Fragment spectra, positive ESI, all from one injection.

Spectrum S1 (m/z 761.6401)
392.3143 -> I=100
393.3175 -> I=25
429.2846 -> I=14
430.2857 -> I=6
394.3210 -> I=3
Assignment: C44H86N2NaO6+; most likely C22H43NO3 as [2M+Na]+. No structure assigned. Another ion of the same compound would help confirm this. (p = 0.93). RT = 516 s

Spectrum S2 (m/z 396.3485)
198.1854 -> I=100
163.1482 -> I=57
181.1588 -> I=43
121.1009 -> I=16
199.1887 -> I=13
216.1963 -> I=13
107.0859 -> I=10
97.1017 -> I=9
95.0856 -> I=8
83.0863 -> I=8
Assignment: The ion is C24H46NO3+. (p = 0.94). RT = 528 s.
Peak formulas, by exact mass: 216.1963 C12H26NO2+ loss of C12H20O; 198.1854 C12H24NO+ loss of C12H22O2; 181.1588 C12H21O+; 163.1482 C12H19+; 121.1009 C9H13+; 107.0859 C8H11+; 97.1017 C7H13+; 95.0856 C7H11+; 83.0863 C6H11+

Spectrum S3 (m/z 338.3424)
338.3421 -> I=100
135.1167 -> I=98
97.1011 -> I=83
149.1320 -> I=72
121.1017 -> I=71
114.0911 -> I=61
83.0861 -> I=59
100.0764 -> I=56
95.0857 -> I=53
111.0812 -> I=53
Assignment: FA 22:1 amide, C22H43NO, [M+H]+ (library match). Belongs to fatty acid amide. RT = 551 s.
Peak formulas, by exact mass: 338.3421 C22H44NO+ precursor; 149.1320 C11H17+ loss of C11H27NO; 135.1167 C10H15+; 121.1017 C9H13+; 114.0911 C6H12NO+; 111.0812 C7H11O+; 100.0764 C5H10NO+; 97.1011 C7H13+; 95.0857 C7H11+; 83.0861 C6H11+

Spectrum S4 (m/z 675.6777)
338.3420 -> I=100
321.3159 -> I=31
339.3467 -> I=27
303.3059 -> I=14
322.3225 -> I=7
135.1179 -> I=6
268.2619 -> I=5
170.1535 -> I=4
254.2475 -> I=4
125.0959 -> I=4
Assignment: The ion is C44H87N2O2+. Likely class: Fatty Acyls. (p = 1.00). RT = 553 s.
Peak formulas, by exact mass: 338.3420 C22H44NO+; 321.3159 C22H41O+; 303.3059 C22H39+; 268.2619 C17H34NO+; 170.1535 C10H20NO+

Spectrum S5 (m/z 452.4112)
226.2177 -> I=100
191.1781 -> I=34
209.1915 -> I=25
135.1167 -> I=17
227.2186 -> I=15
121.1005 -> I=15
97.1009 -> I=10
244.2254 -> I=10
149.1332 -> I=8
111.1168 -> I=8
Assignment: The ion is C28H54NO3+. Likely class: Fatty Acyls. (p = 0.94). RT = 590 s.
Peak formulas, by exact mass: 244.2254 C14H30NO2+; 226.2177 C14H28NO+; 191.1781 C14H23+; 149.1332 C11H17+; 135.1167 C10H15+; 121.1005 C9H13+; 111.1168 C8H15+; 97.1009 C7H13+
Ranked candidates for C28H53NO3 [M+H]+: CCCCC=CCCCCCCCC(=O)OC(CCCCCCCCCCC)CC(N)=O (in silico) (0.13); other (0.87)

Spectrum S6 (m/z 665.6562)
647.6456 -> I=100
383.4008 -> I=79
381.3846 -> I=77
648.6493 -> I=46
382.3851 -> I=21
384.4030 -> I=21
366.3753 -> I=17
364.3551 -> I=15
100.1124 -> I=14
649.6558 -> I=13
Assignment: C42H85N2O3+; most likely C42H84N2O3 as [M+H]+. No structure assigned. Likely class: Fatty Acyls. (p = 0.98). RT = 644 s.
Peak formulas, by exact mass: 647.6456 C42H83N2O2+ loss of H2O; 383.4008 C24H51N2O+; 381.3846 C24H49N2O+; 364.3551 C24H46NO+; 100.1124 C6H14N+
Ranked candidates for C42H84N2O3 [M+H]+: CCCCCCCCCCCCCCCCCC(=O)NCCCCCCNC(=O)CCCCCCCCCCC(O)CCCCCC (in silico) (0.19); other (0.81)

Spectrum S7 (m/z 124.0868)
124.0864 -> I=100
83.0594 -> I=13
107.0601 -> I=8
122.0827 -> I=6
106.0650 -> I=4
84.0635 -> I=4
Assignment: The ion is C6H10N3+. (p = 1.00). RT = 731 s.
Peak formulas, by exact mass: 107.0601 C6H7N2+ loss of NH3; 83.0594 C4H7N2+ loss of C2H3N

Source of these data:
MS platform: maXis
Study design: Three Leptospira strains were grown in two media, a minimal medium and a medium with vitamin B12, to compare their metabolite profiles. Blanks and standard mixes were run alongside the cultures.
Method: C18 LC-MS/MS positive mode, maXis
Run type: blank
Project: Leptospira-media-test
Keywords: Leptospira media
